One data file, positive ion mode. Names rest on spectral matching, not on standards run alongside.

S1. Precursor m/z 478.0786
productMz 105.9782; RelativeIntensity 385; id C2H4NS2+
productMz 107.0493; RelativeIntensity 999; id C7H7O+
productMz 130.0501; RelativeIntensity 442; id C5H8NO3+
productMz 131.0454; RelativeIntensity 249; id C4H7N2O3+
productMz 139.9657; RelativeIntensity 237; id CH2NO5S+
productMz 209.0052; RelativeIntensity 151
productMz 242.9930; RelativeIntensity 740
productMz 246.0078; RelativeIntensity 164; id C8H8NO6S+
productMz 349.0344; RelativeIntensity 122; id C12H17N2O4S3+
productMz 403.0493; RelativeIntensity 53
Interpretation: Likely formula C17H23N3O7S3 ([M+H]+, ion C17H24N3O7S3+). Confidence 0.90. RT 2.6 min.
Chance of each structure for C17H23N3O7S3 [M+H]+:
  NC(CCC(=O)NC(CSSSCc1ccc(O)cc1)C(=O)NCC(=O)O)C(=O)O (in silico): 0.11
  none of these: 0.89

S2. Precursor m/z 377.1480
productMz 99.0440; RelativeIntensity 70; id C5H7O2+
productMz 137.0600; RelativeIntensity 115
productMz 147.0442; RelativeIntensity 111
productMz 151.0392; RelativeIntensity 215
productMz 172.0872; RelativeIntensity 73; id C10H10N3+
productMz 179.0704; RelativeIntensity 114
productMz 216.0767; RelativeIntensity 28; id C11H10N3O2+
productMz 243.0878; RelativeIntensity 994; id C12H11N4O2+
productMz 359.1423; RelativeIntensity 78
productMz 377.1458; RelativeIntensity 999; id precursor
Interpretation: C17H20N4O6, [M+H]+: Riboflavin or an isomer (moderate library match). Cc1cc2nc3c(=O)[nH]c(=O)nc-3n(CC(O)C(O)C(O)CO)c2cc1C. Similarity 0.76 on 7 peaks. RT 2.0 min.

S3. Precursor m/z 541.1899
productMz 107.0493; RelativeIntensity 605; id C7H7O+
productMz 127.0391; RelativeIntensity 25; id C6H7O3+
productMz 157.0472; RelativeIntensity 110; id C5H10NaO4+
productMz 301.0565; RelativeIntensity 31; id C12H13O9+
productMz 301.0891; RelativeIntensity 581; id C11H18NaO8+
productMz 319.1018; RelativeIntensity 21
productMz 425.1416; RelativeIntensity 250; id C18H26NaO10+
productMz 435.1473; RelativeIntensity 26; id C16H28NaO12+
productMz 479.1922; RelativeIntensity 27
productMz 541.1893; RelativeIntensity 999; id precursor
Interpretation: Likely formula C23H34O13 ([M+Na]+, ion C23H34NaO13+). Confidence 0.99. RT 2.1 min.

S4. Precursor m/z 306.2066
productMz 85.0649; RelativeIntensity 49; id C5H9O+
productMz 105.0337; RelativeIntensity 74; id C7H5O+
productMz 123.1169; RelativeIntensity 29; id C9H15+
productMz 149.0599; RelativeIntensity 561; id C9H9O2+
productMz 166.0865; RelativeIntensity 168; id C9H12NO2+
productMz 206.1177; RelativeIntensity 597; id C12H16NO2+
productMz 306.2062; RelativeIntensity 999; id precursor
Interpretation: Likely formula C18H27NO3 ([M+H]+, ion C18H28NO3+). Confidence 1.00. RT 2.5 min.
Chance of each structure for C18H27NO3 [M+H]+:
  CC1(C)CC(O)CC(C)(C)N1CCOC(=O)c1ccccc1 (in silico): 0.20
  none of these: 0.80

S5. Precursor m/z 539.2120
productMz 119.0491; RelativeIntensity 79; id C8H7O+
productMz 137.0598; RelativeIntensity 351; id C8H9O2+
productMz 147.0442; RelativeIntensity 372; id C9H7O2+
productMz 151.0392; RelativeIntensity 982; id C8H7O3+
productMz 179.0704; RelativeIntensity 722; id C10H11O3+
productMz 189.0916; RelativeIntensity 120; id C12H13O2+
productMz 235.0962; RelativeIntensity 124; id C13H15O4+
productMz 341.1381; RelativeIntensity 126; id C20H21O5+
productMz 359.1493; RelativeIntensity 999; id C20H23O6+
productMz 377.1597; RelativeIntensity 107; id C20H25O7+
Interpretation: Likely formula C26H34O12 ([M+H]+, ion C26H35O12+). Likely class: Lignan glycosides. Confidence 0.99. RT 2.0 min.

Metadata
Species: Cucumis melo
Instrument: Q Exactive
Study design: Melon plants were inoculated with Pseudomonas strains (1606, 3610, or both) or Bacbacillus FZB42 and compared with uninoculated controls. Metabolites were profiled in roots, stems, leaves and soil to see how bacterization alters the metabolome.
Material: root
Treatment: Pseudomonas 1606
Data set: bacterized plants
